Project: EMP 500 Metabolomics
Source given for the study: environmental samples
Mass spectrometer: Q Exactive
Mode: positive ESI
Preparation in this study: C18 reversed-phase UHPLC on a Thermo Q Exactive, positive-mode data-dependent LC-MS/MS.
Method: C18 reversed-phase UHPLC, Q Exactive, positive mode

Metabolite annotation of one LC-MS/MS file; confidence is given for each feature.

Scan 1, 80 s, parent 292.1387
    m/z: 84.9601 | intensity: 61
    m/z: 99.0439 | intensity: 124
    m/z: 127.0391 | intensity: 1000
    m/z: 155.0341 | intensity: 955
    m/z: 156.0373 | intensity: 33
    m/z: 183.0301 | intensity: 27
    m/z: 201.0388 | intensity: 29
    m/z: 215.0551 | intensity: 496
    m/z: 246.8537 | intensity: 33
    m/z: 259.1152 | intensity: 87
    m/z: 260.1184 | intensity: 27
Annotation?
Ion C12H22NO7+, likely [M+NH4]+ of C12H18O7; structure open. (p = 0.91).
Peak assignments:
- 99.0439: C5H7O2+ loss of C7H15NO5
- 127.0391: C6H7O3+ loss of C6H15NO4
- 155.0341: C7H7O4+ loss of C5H15NO3
- 215.0551: C9H11O6+ loss of C3H11NO

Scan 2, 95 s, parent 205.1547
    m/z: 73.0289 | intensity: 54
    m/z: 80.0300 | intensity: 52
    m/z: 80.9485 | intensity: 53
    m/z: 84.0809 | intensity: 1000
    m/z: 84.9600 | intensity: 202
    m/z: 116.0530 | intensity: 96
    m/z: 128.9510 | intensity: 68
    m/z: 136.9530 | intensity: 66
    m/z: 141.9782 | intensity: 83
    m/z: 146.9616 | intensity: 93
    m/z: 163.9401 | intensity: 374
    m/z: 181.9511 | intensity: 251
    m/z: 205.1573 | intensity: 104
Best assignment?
Ion formula C9H21N2O3+; adduct and structure open. (p = 0.98).
Peak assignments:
- 73.0289: C3H5O2+ loss of C6H16N2O
- 84.0809: C5H10N+ loss of C4H11NO3
- 205.1573: C9H21N2O3+ precursor
Possible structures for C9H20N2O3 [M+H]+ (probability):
- 2-amino-6-(1-hydroxypropan-2-ylamino)hexanoic acid, CC(CO)NCCCCC(N)C(=O)O (0.09)
- CC(O)CNCCCCC(N)C(=O)O (in silico) (0.07)
- CC(CO)NC(CCCCN)C(=O)O (0.07)
- 6-amino-2-(2-hydroxypropylamino)hexanoic acid, CC(O)CNC(CCCCN)C(=O)O (0.06)
- 3-hydroxypropyl (2S)-2,6-diaminohexanoate, NCCCCC(N)C(=O)OCCCO (0.04)
- none of these (0.67)

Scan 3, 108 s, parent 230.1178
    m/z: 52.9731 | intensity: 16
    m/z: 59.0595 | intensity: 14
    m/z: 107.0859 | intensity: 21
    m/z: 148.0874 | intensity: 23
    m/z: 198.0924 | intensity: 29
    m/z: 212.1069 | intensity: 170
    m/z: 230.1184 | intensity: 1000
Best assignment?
Ion C14H16NO2+, likely [M+H]+ of C14H15NO2; structure open. (p = 0.73).
Peak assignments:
- 107.0859: C8H11+ loss of C6H5NO2
- 198.0924: C13H12NO+ loss of CH4O
- 212.1069: C14H14NO+ loss of H2O
- 230.1184: C14H16NO2+ precursor
Possible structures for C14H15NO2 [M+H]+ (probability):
- 5,6,7,8,9,10-hexahydrocyclohepta[b]indole-4-carboxylic acid, O=C(O)c1cccc2c3c([nH]c12)CCCCC3 (0.11)
- none of these (0.89)
